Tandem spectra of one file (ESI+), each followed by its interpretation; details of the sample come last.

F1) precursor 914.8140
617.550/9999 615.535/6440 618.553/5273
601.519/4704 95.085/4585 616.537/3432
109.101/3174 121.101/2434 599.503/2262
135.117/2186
Level 3: TG 55:4 | C58H104O6 | [M+NH4]+. Only the total of carbons and double bonds is known. RT = 27.9 min.
Peak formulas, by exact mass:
95.085: C7H11+
109.101: C8H13+
121.101: C9H13+
135.117: C10H15+
599.503: C39H67O4+
601.519: C39H69O4+
615.535: C40H71O4+
617.550: C40H73O4+

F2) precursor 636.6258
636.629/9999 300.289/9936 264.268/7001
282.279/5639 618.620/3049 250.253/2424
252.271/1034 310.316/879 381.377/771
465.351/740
Cer 41:1;O2, C41H81NO3, [M+H]+; ceramide by its class-specific fragments. Sum composition; the individual chains are not resolved. RT = 24.7 min.
Peak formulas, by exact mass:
250.253: C17H32N+
264.268: C18H34N+
282.279: C18H36NO+
300.289: C18H38NO2+
618.620: C41H80NO2+
636.629: precursor

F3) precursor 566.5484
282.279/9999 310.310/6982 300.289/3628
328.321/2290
Ion C36H72NO3+, likely [M+H]+ of C36H71NO3; structure open. Estimated probability 0.99. RT = 23.3 min.
Structure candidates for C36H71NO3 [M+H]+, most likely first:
N-hexadecanoyl-N-(2-hydroxyethyl)octadecanamide, CCCCCCCCCCCCCCCCCC(=O)N(CCO)C(=O)CCCCCCCCCCCCCCC 0.06
CCCCCCCCCCCCCCCCCC(=O)NCCOC(=O)CCCCCCCCCCCCCCC (in silico) 0.03
CCCCCCCCCCCCCCCCCC(=O)OCCNC(=O)CCCCCCCCCCCCCCC (in silico) 0.03
not listed 0.88
Peak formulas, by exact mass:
282.279: C18H36NO+
300.289: C18H38NO2+
310.310: C20H40NO+
328.321: C20H42NO2+

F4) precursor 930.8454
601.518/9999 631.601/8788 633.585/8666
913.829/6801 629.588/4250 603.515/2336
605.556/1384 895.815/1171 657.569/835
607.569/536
Best ion formula, uncertain: C59H112NO6+. RT = 28.6 min.
Peak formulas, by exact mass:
601.518: C39H69O4+
629.588: C42H77O3+
631.601: C42H79O3+

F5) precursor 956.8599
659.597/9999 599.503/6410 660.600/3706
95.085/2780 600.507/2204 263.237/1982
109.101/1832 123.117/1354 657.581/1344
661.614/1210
triacylglycerol; TG 58:4; C61H110O6; [M+NH4]+. Sum composition; the individual chains are not resolved. RT = 28.7 min.
Peak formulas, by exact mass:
95.085: C7H11+
109.101: C8H13+
123.117: C9H15+
263.237: C18H31O+
599.503: C39H67O4+
657.581: C43H77O4+
659.597: C43H79O4+
661.614: C43H81O4+

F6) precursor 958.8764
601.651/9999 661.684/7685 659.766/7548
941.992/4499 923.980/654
Ion formula C61H116NO6+; adduct and structure open. Class: Glycerolipids. Estimated probability 0.94. RT = 29.2 min.
Peak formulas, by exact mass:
661.684: C45H89O2+

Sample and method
Sample origin: Homo sapiens
Mass spectrometer: LTQ Velos ETD
Sample: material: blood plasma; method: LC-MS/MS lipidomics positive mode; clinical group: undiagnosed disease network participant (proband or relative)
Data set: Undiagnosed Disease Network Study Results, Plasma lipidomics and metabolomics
